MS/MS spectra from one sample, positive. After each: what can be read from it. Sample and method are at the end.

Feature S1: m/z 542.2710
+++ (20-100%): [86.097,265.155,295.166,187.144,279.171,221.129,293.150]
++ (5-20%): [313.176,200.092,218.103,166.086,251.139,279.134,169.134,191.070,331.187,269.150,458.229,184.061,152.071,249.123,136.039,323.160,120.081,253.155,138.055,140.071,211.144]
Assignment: C25H40N3O10+; most likely C25H39N3O10 as [M+H]+. No structure assigned. RT 149 s.
Peak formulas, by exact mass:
- 458.229 = C24H32N3O6+ (loss of CH8O4)
- 331.187 = C15H27N2O6+
- 323.160 = C16H23N2O5+
- 313.176 = C15H25N2O5+
- 295.166 = C15H23N2O4+
- 293.150 = C15H21N2O4+
- 279.171 = C15H23N2O3+
- 279.134 = C14H19N2O4+
- 269.150 = C13H21N2O4+
- 265.155 = C14H21N2O3+
- 253.155 = C13H21N2O3+
- 251.139 = C13H19N2O3+
- 249.123 = C13H17N2O3+
- 221.129 = C12H17N2O2+
- 218.103 = C9H16NO5+
- 211.144 = C11H19N2O2+
- 200.092 = C9H14NO4+
- 191.070 = C11H11O3+
- 187.144 = C9H19N2O2+
- 184.061 = C8H10NO4+
- 169.134 = C9H17N2O+
- 166.086 = C9H12NO2+
- 152.071 = C8H10NO2+
- 140.071 = C7H10NO2+
- 138.055 = C7H8NO2+
- 136.039 = C7H6NO2+
- 120.081 = C8H10N+
- 86.097 = C5H12N+
Candidates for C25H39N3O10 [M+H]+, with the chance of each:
- CC(C)CC(NC(=O)C(NCC(=O)C(O)C(O)C(O)CO)C(C)O)C(=O)NC(Cc1ccccc1)C(=O)O (in silico), p=16%
- CCC(C)C(NC(=O)C(NCC(=O)C(O)C(O)C(O)CO)C(C)O)C(=O)NC(Cc1ccccc1)C(=O)O (in silico), p=3%
- other, p=81%

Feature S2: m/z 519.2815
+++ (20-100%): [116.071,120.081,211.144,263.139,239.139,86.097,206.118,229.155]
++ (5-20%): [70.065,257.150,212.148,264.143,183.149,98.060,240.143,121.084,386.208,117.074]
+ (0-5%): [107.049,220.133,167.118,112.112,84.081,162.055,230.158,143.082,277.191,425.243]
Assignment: C26H39N4O7+; most likely C26H38N4O7 as [M+H]+. No structure assigned. RT 159 s.
Peak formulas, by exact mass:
- 386.208 = C21H28N3O4+
- 263.139 = C14H19N2O3+
- 257.150 = C12H21N2O4+
- 239.139 = C12H19N2O3+
- 229.155 = C11H21N2O3+
- 220.133 = C13H18NO2+
- 211.144 = C11H19N2O2+
- 206.118 = C12H16NO2+
- 183.149 = C10H19N2O+
- 167.118 = C9H15N2O+
- 120.081 = C8H10N+
- 116.071 = C5H10NO2+
- 107.049 = C7H7O+
- 98.060 = C5H8NO+
- 86.097 = C5H12N+
- 70.065 = C4H8N+

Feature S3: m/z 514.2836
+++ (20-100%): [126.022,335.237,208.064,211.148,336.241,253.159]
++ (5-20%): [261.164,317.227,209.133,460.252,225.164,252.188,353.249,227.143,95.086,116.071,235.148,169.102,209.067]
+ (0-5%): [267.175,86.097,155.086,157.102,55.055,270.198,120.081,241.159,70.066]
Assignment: Ion formula C26H44NO7S+; adduct and structure open. RT 162 s.
Peak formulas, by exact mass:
- 460.252 = C26H38NO4S+ (loss of 3 H2O)
- 353.249 = C24H33O2+
- 335.237 = C24H31O+
- 317.227 = C24H29+
- 267.175 = C19H23O+
- 261.164 = C20H21+
- 253.159 = C18H21O+
- 241.159 = C17H21O+
- 235.148 = C18H19+
- 227.143 = C16H19O+
- 225.164 = C17H21+
- 211.148 = C16H19+
- 209.133 = C16H17+
- 208.064 = C7H14NO4S+
- 169.102 = C13H13+
- 157.102 = C12H13+
- 155.086 = C12H11+
- 126.022 = C2H8NO3S+
- 120.081 = C8H10N+
- 116.071 = C5H10NO2+
- 95.086 = C7H11+
- 86.097 = C5H12N+
- 70.066 = C4H8N+
- 55.055 = C4H7+

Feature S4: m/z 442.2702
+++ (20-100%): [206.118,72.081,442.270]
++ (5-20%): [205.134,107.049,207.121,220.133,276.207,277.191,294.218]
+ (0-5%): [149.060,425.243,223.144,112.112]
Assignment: Ion formula C25H36N3O4+; adduct and structure open. Class: Phenols. RT 149 s.
Peak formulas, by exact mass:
- 442.270 = C25H36N3O4+ precursor
- 294.218 = C16H28N3O2+
- 277.191 = C16H25N2O2+
- 276.207 = C16H26N3O+
- 220.133 = C13H18NO2+
- 206.118 = C12H16NO2+
- 205.134 = C12H17N2O+
- 149.060 = C9H9O2+
- 107.049 = C7H7O+
- 72.081 = C4H10N+

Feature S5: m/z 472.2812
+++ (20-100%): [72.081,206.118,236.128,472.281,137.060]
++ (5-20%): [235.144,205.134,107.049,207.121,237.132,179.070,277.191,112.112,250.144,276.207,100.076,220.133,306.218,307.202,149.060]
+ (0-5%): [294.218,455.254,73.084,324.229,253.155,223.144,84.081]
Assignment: C26H38N3O5+; most likely C26H37N3O5 as [M+H]+. No structure assigned. Class: Phenols. RT 153 s.
Peak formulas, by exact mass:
- 472.281 = C26H38N3O5+ precursor
- 455.254 = C26H35N2O5+ (loss of NH3)
- 307.202 = C17H27N2O3+
- 306.218 = C17H28N3O2+
- 294.218 = C16H28N3O2+
- 277.191 = C16H25N2O2+
- 276.207 = C16H26N3O+
- 250.144 = C14H20NO3+
- 236.128 = C13H18NO3+
- 235.144 = C13H19N2O2+
- 220.133 = C13H18NO2+
- 206.118 = C12H16NO2+
- 205.134 = C12H17N2O+
- 179.070 = C10H11O3+
- 149.060 = C9H9O2+
- 137.060 = C8H9O2+
- 112.112 = C7H14N+
- 107.049 = C7H7O+
- 100.076 = C5H10NO+
- 72.081 = C4H10N+
Candidates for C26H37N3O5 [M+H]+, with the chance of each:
- COc1cc(CCC(=O)NCCCN(CCCCN)C(=O)CCc2ccc(O)cc2)ccc1O (in silico), p=12%
- COc1cc(CCC(=O)N(CCCCN)CCCNC(=O)CCc2ccc(O)cc2)ccc1O (in silico), p=5%
- other, p=83%

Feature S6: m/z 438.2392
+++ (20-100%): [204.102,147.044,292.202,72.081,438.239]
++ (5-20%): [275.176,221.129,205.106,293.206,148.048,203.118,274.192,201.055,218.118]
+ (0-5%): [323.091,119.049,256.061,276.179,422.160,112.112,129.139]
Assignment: C25H31N3O4, [M+H]+: Dicoumaroyl Spermidine or an isomer (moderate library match). O=C(C=Cc1ccc(O)cc1)NCCCCNCCCNC(=O)C=Cc1ccc(O)cc1. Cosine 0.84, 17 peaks. RT 159 s.
Peak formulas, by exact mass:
- 438.239 = C25H32N3O4+ precursor
- 292.202 = C16H26N3O2+
- 275.176 = C16H23N2O2+
- 274.192 = C16H24N3O+
- 221.129 = C12H17N2O2+
- 204.102 = C12H14NO2+
- 203.118 = C12H15N2O+
- 147.044 = C9H7O2+
- 129.139 = C7H17N2+
- 119.049 = C8H7O+
- 72.081 = C4H10N+

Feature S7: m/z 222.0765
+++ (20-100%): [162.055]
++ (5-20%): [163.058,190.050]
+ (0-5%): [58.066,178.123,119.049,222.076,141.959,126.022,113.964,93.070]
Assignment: C11H12NO4+; most likely C11H11NO4 as [M+H]+. No structure assigned. RT 155 s.
Peak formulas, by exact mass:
- 222.076 = C11H12NO4+ precursor
- 190.050 = C10H8NO3+ (loss of CH4O)
- 162.055 = C9H8NO2+ (loss of C2H4O2)
- 119.049 = C8H7O+
- 58.066 = C3H8N+
Candidates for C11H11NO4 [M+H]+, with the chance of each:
- Methyl 5-hydroxyoxindole-3-acetate, COC(=O)CC1C(=O)Nc2ccc(O)cc21, p=12%
- other, p=88%

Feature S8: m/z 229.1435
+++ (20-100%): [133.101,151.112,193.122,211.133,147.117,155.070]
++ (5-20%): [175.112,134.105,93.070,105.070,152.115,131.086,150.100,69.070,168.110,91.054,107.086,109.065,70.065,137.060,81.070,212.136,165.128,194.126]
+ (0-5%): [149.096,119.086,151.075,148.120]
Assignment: C12H21O4+; most likely C12H20O4 as [M+H]+. No structure assigned. RT 150 s.
Peak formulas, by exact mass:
- 211.133 = C12H19O3+ (loss of H2O)
- 193.122 = C12H17O2+ (loss of 2 H2O)
- 175.112 = C12H15O+ (loss of 3 H2O)
- 165.128 = C11H17O+ (loss of CH2O2 + H2O)
- 155.070 = C8H11O3+ (loss of C4H10O)
- 151.112 = C10H15O+ (loss of C2H6O3)
- 149.096 = C10H13O+ (loss of C2H8O3)
- 147.117 = C11H15+ (loss of CH6O4)
- 133.101 = C10H13+ (loss of C2H8O4)
- 131.086 = C10H11+ (loss of C2H10O4)
- 119.086 = C9H11+
- 109.065 = C7H9O+
- 107.086 = C8H11+
- 105.070 = C8H9+
- 93.070 = C7H9+
- 91.054 = C7H7+
- 81.070 = C6H9+
- 69.070 = C5H9+
Candidates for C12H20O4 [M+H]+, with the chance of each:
- 11-hydroxy-9,10-dihydrojasmonic acid, CC(O)CCCC1C(=O)CCC1CC(=O)O, p=7%
- 12-hydroxy-9,10-dihydrojasmonic acid, O=C(O)CC1CCC(=O)C1CCCCCO, p=6%
- CCC(O)CCC1C(=O)CCC1CC(=O)O (in silico), p=3%
- other, p=84%

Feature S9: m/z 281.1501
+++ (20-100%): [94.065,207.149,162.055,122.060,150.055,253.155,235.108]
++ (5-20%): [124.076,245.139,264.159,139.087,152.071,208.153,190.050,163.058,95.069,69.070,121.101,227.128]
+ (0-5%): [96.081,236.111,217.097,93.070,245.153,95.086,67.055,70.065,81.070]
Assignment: Ion formula C14H21N2O4+; adduct and structure open. Another ion of the same compound would help confirm this. RT 156 s.
Peak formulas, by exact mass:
- 253.155 = C13H21N2O3+ (loss of CO)
- 235.108 = C12H15N2O3+ (loss of C2H6O)
- 227.128 = C12H19O4+ (loss of C2H2N2)
- 217.097 = C12H13N2O2+ (loss of C2H8O2)
- 207.149 = C12H19N2O+ (loss of C2H2O3)
- 162.055 = C9H8NO2+
- 152.071 = C8H10NO2+
- 150.055 = C8H8NO2+
- 139.087 = C7H11N2O+
- 124.076 = C7H10NO+
- 122.060 = C7H8NO+
- 96.081 = C6H10N+
- 94.065 = C6H8N+
- 93.070 = C7H9+
- 69.070 = C5H9+

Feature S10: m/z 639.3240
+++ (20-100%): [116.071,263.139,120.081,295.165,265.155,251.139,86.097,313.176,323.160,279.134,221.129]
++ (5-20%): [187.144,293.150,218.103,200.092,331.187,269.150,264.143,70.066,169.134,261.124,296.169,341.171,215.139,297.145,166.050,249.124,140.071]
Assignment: C30H47N4O11+; most likely C30H46N4O11 as [M+H]+. No structure assigned. Class: Carboxylic acids and derivatives. RT 158 s.
Peak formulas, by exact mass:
- 341.171 = C16H25N2O6+
- 331.187 = C15H27N2O6+
- 323.160 = C16H23N2O5+
- 313.176 = C15H25N2O5+
- 297.145 = C14H21N2O5+
- 295.165 = C15H23N2O4+
- 293.150 = C15H21N2O4+
- 279.134 = C14H19N2O4+
- 269.150 = C13H21N2O4+
- 265.155 = C14H21N2O3+
- 263.139 = C14H19N2O3+
- 261.124 = C14H17N2O3+
- 251.139 = C13H19N2O3+
- 249.124 = C13H17N2O3+
- 221.129 = C12H17N2O2+
- 218.103 = C9H16NO5+
- 215.139 = C10H19N2O3+
- 200.092 = C9H14NO4+
- 187.144 = C9H19N2O2+
- 169.134 = C9H17N2O+
- 166.050 = C8H8NO3+
- 140.071 = C7H10NO2+
- 120.081 = C8H10N+
- 116.071 = C5H10NO2+
- 86.097 = C5H12N+
- 70.066 = C4H8N+
Candidates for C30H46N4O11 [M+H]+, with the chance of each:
- CC(C)CC(NC(=O)C(NCC(=O)C(O)C(O)C(O)CO)C(C)O)C(=O)NC(Cc1ccccc1)C(=O)N1CCCC1C(=O)O (in silico), p=18%
- other, p=82%

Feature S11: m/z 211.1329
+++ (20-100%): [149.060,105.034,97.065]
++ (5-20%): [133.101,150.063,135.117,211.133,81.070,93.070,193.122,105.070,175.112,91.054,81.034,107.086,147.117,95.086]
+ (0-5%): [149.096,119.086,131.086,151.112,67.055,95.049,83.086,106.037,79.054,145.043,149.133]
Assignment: Ion formula C12H19O3+; adduct and structure open. RT 160 s.
Peak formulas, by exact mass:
- 211.133 = C12H19O3+ precursor
- 193.122 = C12H17O2+ (loss of H2O)
- 175.112 = C12H15O+ (loss of 2 H2O)
- 151.112 = C10H15O+ (loss of C2H4O2)
- 149.096 = C10H13O+ (loss of C2H6O2)
- 149.060 = C9H9O2+ (loss of C3H10O)
- 147.117 = C11H15+ (loss of CH2O2 + H2O)
- 135.117 = C10H15+ (loss of C2H4O3)
- 133.101 = C10H13+ (loss of C2H6O3)
- 131.086 = C10H11+ (loss of C2H8O3)
- 119.086 = C9H11+ (loss of C3H8O3)
- 107.086 = C8H11+
- 105.070 = C8H9+
- 105.034 = C7H5O+
- 97.065 = C6H9O+
- 95.086 = C7H11+
- 95.049 = C6H7O+
- 93.070 = C7H9+
- 91.054 = C7H7+
- 83.086 = C6H11+
- 81.070 = C6H9+
- 81.034 = C5H5O+
- 67.055 = C5H7+

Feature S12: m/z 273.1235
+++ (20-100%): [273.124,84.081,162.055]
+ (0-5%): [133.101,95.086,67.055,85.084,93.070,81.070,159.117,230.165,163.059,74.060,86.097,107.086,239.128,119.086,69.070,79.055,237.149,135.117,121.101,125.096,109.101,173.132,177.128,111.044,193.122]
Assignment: C15H17N2O3+; most likely C15H16N2O3 as [M+H]+. No structure assigned. RT 165 s.
Peak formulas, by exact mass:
- 273.124 = C15H17N2O3+ precursor
- 162.055 = C9H8NO2+
- 159.117 = C12H15+
- 133.101 = C10H13+
- 95.086 = C7H11+
- 93.070 = C7H9+
- 84.081 = C5H10N+
- 81.070 = C6H9+
- 67.055 = C5H7+

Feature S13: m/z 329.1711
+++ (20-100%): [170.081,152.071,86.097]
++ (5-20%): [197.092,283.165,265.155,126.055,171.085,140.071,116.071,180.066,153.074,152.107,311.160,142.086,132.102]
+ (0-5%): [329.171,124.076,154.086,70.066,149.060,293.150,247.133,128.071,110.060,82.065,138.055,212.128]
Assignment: C15H25N2O6+; most likely C15H24N2O6 as [M+H]+. No structure assigned. Class: Carboxylic acids and derivatives. RT 158 s.
Peak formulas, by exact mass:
- 329.171 = C15H25N2O6+ precursor
- 311.160 = C15H23N2O5+ (loss of H2O)
- 283.165 = C14H23N2O4+ (loss of CH2O2)
- 265.155 = C14H21N2O3+ (loss of CH2O2 + H2O)
- 197.092 = C9H13N2O3+
- 180.066 = C9H10NO3+
- 170.081 = C8H12NO3+
- 154.086 = C8H12NO2+
- 152.107 = C9H14NO+
- 152.071 = C8H10NO2+
- 142.086 = C7H12NO2+
- 140.071 = C7H10NO2+
- 132.102 = C6H14NO2+
- 126.055 = C6H8NO2+
- 124.076 = C7H10NO+
- 116.071 = C5H10NO2+
- 86.097 = C5H12N+
- 70.066 = C4H8N+

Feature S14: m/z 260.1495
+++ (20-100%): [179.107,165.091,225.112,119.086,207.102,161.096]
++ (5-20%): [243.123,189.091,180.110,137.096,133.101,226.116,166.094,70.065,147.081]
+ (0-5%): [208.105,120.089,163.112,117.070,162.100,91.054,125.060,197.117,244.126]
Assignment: Ion formula C12H22NO5+; adduct and structure open. RT 152 s.
Peak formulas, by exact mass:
- 243.123 = C12H19O5+ (loss of NH3)
- 225.112 = C12H17O4+ (loss of H2O + NH3)
- 207.102 = C12H15O3+ (loss of 2 H2O + NH3)
- 189.091 = C12H13O2+ (loss of H9NO3)
- 179.107 = C11H15O2+ (loss of CH7NO3)
- 165.091 = C10H13O2+ (loss of C2H9NO3)
- 161.096 = C11H13O+ (loss of CH9NO4)
- 147.081 = C10H11O+
- 137.096 = C9H13O+
- 133.101 = C10H13+
- 119.086 = C9H11+

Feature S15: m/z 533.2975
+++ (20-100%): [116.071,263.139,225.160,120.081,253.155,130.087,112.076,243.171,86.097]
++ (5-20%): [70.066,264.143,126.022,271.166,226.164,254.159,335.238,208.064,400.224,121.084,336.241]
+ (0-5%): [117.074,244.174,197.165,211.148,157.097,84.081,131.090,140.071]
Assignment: C27H41N4O7+; most likely C27H40N4O7 as [M+H]+. No structure assigned. RT 162 s.
Peak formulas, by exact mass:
- 400.224 = C22H30N3O4+
- 335.238 = C24H31O+
- 271.166 = C13H23N2O4+
- 263.139 = C14H19N2O3+
- 253.155 = C13H21N2O3+
- 243.171 = C12H23N2O3+
- 225.160 = C12H21N2O2+
- 130.087 = C6H12NO2+
- 120.081 = C8H10N+
- 116.071 = C5H10NO2+
- 112.076 = C6H10NO+
- 86.097 = C5H12N+
- 70.066 = C4H8N+

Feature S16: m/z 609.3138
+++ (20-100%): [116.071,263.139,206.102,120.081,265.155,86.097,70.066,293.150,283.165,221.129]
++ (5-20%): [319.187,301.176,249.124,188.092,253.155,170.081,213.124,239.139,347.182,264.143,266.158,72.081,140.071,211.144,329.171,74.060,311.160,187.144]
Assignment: C29H45N4O10+; most likely C29H44N4O10 as [M+H]+. No structure assigned. RT 166 s.
Peak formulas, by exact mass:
- 347.182 = C15H27N2O7+
- 329.171 = C15H25N2O6+
- 319.187 = C14H27N2O6+
- 311.160 = C15H23N2O5+
- 301.176 = C14H25N2O5+
- 293.150 = C15H21N2O4+
- 283.165 = C14H23N2O4+
- 265.155 = C14H21N2O3+
- 263.139 = C14H19N2O3+
- 253.155 = C13H21N2O3+
- 249.124 = C13H17N2O3+
- 239.139 = C12H19N2O3+
- 221.129 = C12H17N2O2+
- 213.124 = C10H17N2O3+
- 211.144 = C11H19N2O2+
- 206.102 = C8H16NO5+
- 188.092 = C8H14NO4+
- 187.144 = C9H19N2O2+
- 170.081 = C8H12NO3+
- 140.071 = C7H10NO2+
- 120.081 = C8H10N+
- 116.071 = C5H10NO2+
- 86.097 = C5H12N+
- 74.060 = C3H8NO+
- 72.081 = C4H10N+
- 70.066 = C4H8N+

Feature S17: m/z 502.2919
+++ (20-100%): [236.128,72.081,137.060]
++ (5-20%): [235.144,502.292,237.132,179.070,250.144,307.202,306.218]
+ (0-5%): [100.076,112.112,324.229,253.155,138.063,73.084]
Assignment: C27H40N3O6+; most likely C27H39N3O6 as [M+H]+. No structure assigned. RT 154 s.
Peak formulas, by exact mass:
- 502.292 = C27H40N3O6+ precursor
- 307.202 = C17H27N2O3+
- 306.218 = C17H28N3O2+
- 250.144 = C14H20NO3+
- 236.128 = C13H18NO3+
- 235.144 = C13H19N2O2+
- 179.070 = C10H11O3+
- 137.060 = C8H9O2+
- 112.112 = C7H14N+
- 100.076 = C5H10NO+
- 72.081 = C4H10N+
Candidates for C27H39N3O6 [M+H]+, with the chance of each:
- COc1cc(CCC(=O)NCCCCNCCCNC(=O)CCc2ccc(O)c(OC)c2)ccc1O (in silico), p=16%
- COc1ccc(CCC(=O)NCCCCNCCCNC(=O)CCc2ccc(OC)c(O)c2)cc1O (in silico), p=3%
- other, p=81%

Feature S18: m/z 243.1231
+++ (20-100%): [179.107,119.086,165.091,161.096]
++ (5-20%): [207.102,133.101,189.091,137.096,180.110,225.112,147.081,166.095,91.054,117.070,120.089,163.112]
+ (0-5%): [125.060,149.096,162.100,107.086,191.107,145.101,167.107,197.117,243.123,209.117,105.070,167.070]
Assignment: Ion formula C12H19O5+; adduct and structure open. Co-elutes with S14, which gives this ion as a fragment: possibly formed in the source. RT 153 s.
Peak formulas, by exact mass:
- 243.123 = C12H19O5+ precursor
- 225.112 = C12H17O4+ (loss of H2O)
- 207.102 = C12H15O3+ (loss of 2 H2O)
- 189.091 = C12H13O2+ (loss of 3 H2O)
- 179.107 = C11H15O2+ (loss of CH2O2 + H2O)
- 165.091 = C10H13O2+ (loss of C2H6O3)
- 163.112 = C11H15O+ (loss of CH4O4)
- 161.096 = C11H13O+ (loss of CH6O4)
- 149.096 = C10H13O+ (loss of C2H6O4)
- 147.081 = C10H11O+ (loss of C2H8O4)
- 137.096 = C9H13O+
- 133.101 = C10H13+
- 125.060 = C7H9O2+
- 119.086 = C9H11+
- 117.070 = C9H9+
- 91.054 = C7H7+

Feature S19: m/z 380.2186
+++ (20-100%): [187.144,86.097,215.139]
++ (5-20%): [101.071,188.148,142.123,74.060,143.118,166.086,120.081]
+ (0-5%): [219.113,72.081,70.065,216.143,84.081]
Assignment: C19H30N3O5+; most likely C19H29N3O5 as [M+H]+. No structure assigned. RT 154 s.
Peak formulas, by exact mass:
- 215.139 = C10H19N2O3+
- 187.144 = C9H19N2O2+
- 166.086 = C9H12NO2+
- 143.118 = C7H15N2O+
- 142.123 = C8H16NO+
- 120.081 = C8H10N+
- 101.071 = C4H9N2O+
- 86.097 = C5H12N+
- 74.060 = C3H8NO+
Candidates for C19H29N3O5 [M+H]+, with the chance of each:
- Thr-Ile-Phe, CCC(C)C(NC(=O)C(N)C(C)O)C(=O)NC(Cc1ccccc1)C(=O)O, p=44%
- Thr-Leu-Phe, CC(C)CC(NC(=O)C(N)C(C)O)C(=O)NC(Cc1ccccc1)C(=O)O, p=7%
- other, p=49%

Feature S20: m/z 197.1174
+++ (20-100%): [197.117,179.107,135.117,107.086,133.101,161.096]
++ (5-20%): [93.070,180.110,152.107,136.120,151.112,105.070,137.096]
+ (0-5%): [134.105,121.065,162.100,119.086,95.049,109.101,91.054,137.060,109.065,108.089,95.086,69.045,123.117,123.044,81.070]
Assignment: Loliolide, C11H16O3, [M+H]+, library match (level 2). SMILES CC1(C)CC(O)CC2(C)OC(=O)C=C12. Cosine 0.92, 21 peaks. RT 163 s.
Peak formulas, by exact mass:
- 197.117 = C11H17O3+ precursor
- 179.107 = C11H15O2+ (loss of H2O)
- 161.096 = C11H13O+ (loss of 2 H2O)
- 151.112 = C10H15O+ (loss of CH2O2)
- 137.096 = C9H13O+ (loss of C2H4O2)
- 137.060 = C8H9O2+ (loss of C3H8O)
- 135.117 = C10H15+ (loss of CH2O3)
- 133.101 = C10H13+ (loss of CH2O2 + H2O)
- 123.117 = C9H15+ (loss of C2H2O3)
- 123.044 = C7H7O2+ (loss of C4H10O)
- 121.065 = C8H9O+ (loss of C3H8O2)
- 119.086 = C9H11+ (loss of C2H6O3)
- 109.101 = C8H13+ (loss of C3H4O3)
- 109.065 = C7H9O+ (loss of C4H8O2)
- 107.086 = C8H11+ (loss of C3H6O3)
- 105.070 = C8H9+ (loss of C3H8O3)
- 95.086 = C7H11+
- 95.049 = C6H7O+
- 93.070 = C7H9+
- 91.054 = C7H7+
- 81.070 = C6H9+

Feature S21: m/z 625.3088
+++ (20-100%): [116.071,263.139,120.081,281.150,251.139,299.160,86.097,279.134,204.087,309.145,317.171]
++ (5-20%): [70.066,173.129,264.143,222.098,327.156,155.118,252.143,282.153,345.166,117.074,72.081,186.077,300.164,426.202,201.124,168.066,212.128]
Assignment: C29H45N4O11+; most likely C29H44N4O11 as [M+H]+. No structure assigned. RT 166 s.
Peak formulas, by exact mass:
- 345.166 = C15H25N2O7+
- 327.156 = C15H23N2O6+
- 317.171 = C14H25N2O6+
- 309.145 = C15H21N2O5+
- 299.160 = C14H23N2O5+
- 281.150 = C14H21N2O4+
- 279.134 = C14H19N2O4+
- 263.139 = C14H19N2O3+
- 251.139 = C13H19N2O3+
- 222.098 = C8H16NO6+
- 212.128 = C11H18NO3+
- 204.087 = C8H14NO5+
- 201.124 = C9H17N2O3+
- 186.077 = C8H12NO4+
- 173.129 = C8H17N2O2+
- 168.066 = C8H10NO3+
- 155.118 = C8H15N2O+
- 120.081 = C8H10N+
- 116.071 = C5H10NO2+
- 86.097 = C5H12N+
- 72.081 = C4H10N+
- 70.066 = C4H8N+
Candidates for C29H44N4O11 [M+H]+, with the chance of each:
- CCC(C)C(NC(=O)C(CO)NCC(=O)C(O)C(O)C(O)CO)C(=O)NC(Cc1ccccc1)C(=O)N1CCCC1C(=O)O (in silico), p=7%
- CC(C)CC(NC(=O)C(CO)NCC(=O)C(O)C(O)C(O)CO)C(=O)NC(Cc1ccccc1)C(=O)N1CCCC1C(=O)O (in silico), p=5%
- other, p=88%

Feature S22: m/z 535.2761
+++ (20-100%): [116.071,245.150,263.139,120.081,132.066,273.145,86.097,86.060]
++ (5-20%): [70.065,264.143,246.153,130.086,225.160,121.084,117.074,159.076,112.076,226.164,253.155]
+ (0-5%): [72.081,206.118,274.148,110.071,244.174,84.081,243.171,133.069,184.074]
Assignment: Ion formula C26H39N4O8+; adduct and structure open. RT 166 s.
Peak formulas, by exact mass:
- 273.145 = C12H21N2O5+
- 263.139 = C14H19N2O3+
- 253.155 = C13H21N2O3+
- 245.150 = C11H21N2O4+
- 225.160 = C12H21N2O2+
- 206.118 = C12H16NO2+
- 159.076 = C6H11N2O3+
- 132.066 = C5H10NO3+
- 130.086 = C6H12NO2+
- 120.081 = C8H10N+
- 116.071 = C5H10NO2+
- 112.076 = C6H10NO+
- 110.071 = C5H8N3+
- 86.097 = C5H12N+
- 86.060 = C4H8NO+
- 72.081 = C4H10N+
- 70.065 = C4H8N+

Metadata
Organism: Mus musculus
Instrument: Q Exactive
Sample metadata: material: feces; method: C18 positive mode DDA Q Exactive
Data set: Maternal Infant Mouse Antibiotics
Keywords: antibiotics, milk
